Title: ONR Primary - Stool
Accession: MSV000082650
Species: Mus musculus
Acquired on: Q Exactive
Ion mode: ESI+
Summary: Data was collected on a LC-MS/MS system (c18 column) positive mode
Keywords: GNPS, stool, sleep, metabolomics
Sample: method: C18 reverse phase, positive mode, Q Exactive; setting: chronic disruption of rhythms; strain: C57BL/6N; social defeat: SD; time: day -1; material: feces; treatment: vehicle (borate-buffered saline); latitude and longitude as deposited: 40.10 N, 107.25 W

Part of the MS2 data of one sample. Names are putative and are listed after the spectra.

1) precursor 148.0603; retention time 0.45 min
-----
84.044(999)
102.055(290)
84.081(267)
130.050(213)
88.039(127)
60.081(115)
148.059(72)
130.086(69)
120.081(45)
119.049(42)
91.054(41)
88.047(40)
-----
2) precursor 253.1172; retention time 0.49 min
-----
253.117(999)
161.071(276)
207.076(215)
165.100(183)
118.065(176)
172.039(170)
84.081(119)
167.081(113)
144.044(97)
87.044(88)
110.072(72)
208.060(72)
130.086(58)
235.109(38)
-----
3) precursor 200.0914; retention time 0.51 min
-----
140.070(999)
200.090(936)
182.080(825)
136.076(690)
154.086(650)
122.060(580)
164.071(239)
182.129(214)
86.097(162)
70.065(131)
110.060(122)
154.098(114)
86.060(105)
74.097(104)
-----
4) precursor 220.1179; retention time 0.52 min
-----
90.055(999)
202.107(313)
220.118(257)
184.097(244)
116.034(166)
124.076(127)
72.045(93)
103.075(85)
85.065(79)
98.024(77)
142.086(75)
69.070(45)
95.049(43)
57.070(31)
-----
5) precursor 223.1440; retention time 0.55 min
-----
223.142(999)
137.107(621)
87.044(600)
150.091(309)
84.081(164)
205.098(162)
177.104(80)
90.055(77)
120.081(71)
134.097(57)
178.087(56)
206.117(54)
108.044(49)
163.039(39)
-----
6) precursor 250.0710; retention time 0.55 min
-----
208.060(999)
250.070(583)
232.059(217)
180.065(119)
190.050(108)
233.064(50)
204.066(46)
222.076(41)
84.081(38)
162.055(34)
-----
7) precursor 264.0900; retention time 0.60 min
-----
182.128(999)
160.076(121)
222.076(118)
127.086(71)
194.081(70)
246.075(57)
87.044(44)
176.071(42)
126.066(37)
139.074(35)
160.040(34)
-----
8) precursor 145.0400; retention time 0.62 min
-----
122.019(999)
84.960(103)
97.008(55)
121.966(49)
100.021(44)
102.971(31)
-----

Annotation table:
1 (148.0603): C5H9NO4, seen as [M+H]+; assigned to glutamic acid, NC(CCC(=O)O)C(=O)O.
Possible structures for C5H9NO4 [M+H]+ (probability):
  0.94 glutamic acid, NC(CCC(=O)O)C(=O)O
  0.06 not listed
Fragment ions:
  60.081 C3H10N+ (loss of C2O4)
  84.044 C4H6NO+ (loss of CH2O2 + H2O)
  88.039 C3H6NO2+ (loss of C2H4O2)
  102.055 C4H8NO2+ (loss of CH2O2)
  130.050 C5H8NO3+ (loss of H2O)
  148.059 precursor
2 (253.1172): Ion formula probably C12H17N2O4+.
Fragment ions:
  84.081 C5H10N+
  87.044 C4H7O2+
  118.065 C8H8N+
  130.086 C6H12NO2+
  144.044 C9H6NO+
  161.071 C9H9N2O+ (loss of C3H8O3)
  167.081 C8H11N2O2+ (loss of C4H6O2)
  172.039 C10H6NO2+ (loss of C2H11NO2)
  207.076 C10H11N2O3+ (loss of C2H6O)
  208.060 C10H10NO4+ (loss of C2H7N)
  253.117 precursor
3 (200.0914): Composition C9H14NO4+; not identified further.
Fragment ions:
  70.065 C4H8N+
  86.060 C4H8NO+
  86.097 C5H12N+
  110.060 C6H8NO+ (loss of C3H6O3)
  122.060 C7H8NO+ (loss of C2H6O3)
  136.076 C8H10NO+ (loss of CH2O2 + H2O)
  140.070 C7H10NO2+ (loss of C2H4O2)
  154.086 C8H12NO2+ (loss of CH2O2)
  164.071 C9H10NO2+ (loss of 2 H2O)
  182.080 C9H12NO3+ (loss of H2O)
  200.090 precursor
4 (220.1179): [M+H]+, C9H17NO5, CC(C)(CO)C(O)C(=O)NCCC(=O)O, pantothenic acid [level 2].
Fragment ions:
  57.070 C4H9+
  69.070 C5H9+
  72.045 C3H6NO+
  85.065 C5H9O+
  90.055 C3H8NO2+
  95.049 C6H7O+
  98.024 C4H4NO2+
  103.075 C5H11O2+ from *C(O)C(C)(C)CO
  116.034 C4H6NO3+ from *C(=O)NCCC(=O)O
  124.076 C7H10NO+ (loss of C2H8O4)
  142.086 C7H12NO2+ (loss of C2H6O3)
  184.097 C9H14NO3+ (loss of 2 H2O)
  202.107 C9H16NO4+ (loss of H2O)
  220.118 precursor
5 (223.1440): Not annotated.
6 (250.0710): C12H12NO5+; most likely C12H11NO5 as [M+H]+. No structure assigned.
Fragment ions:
  180.065 C9H10NO3+ (loss of C3H2O2)
  190.050 C10H8NO3+ (loss of C2H4O2)
  204.066 C11H10NO3+ (loss of CH2O2)
  208.060 C10H10NO4+ (loss of C2H2O)
  222.076 C11H12NO4+ (loss of CO)
  232.059 C12H10NO4+ (loss of H2O)
  250.070 precursor
7 (264.0900): Unassigned.
8 (145.0400): No confident match or formula.
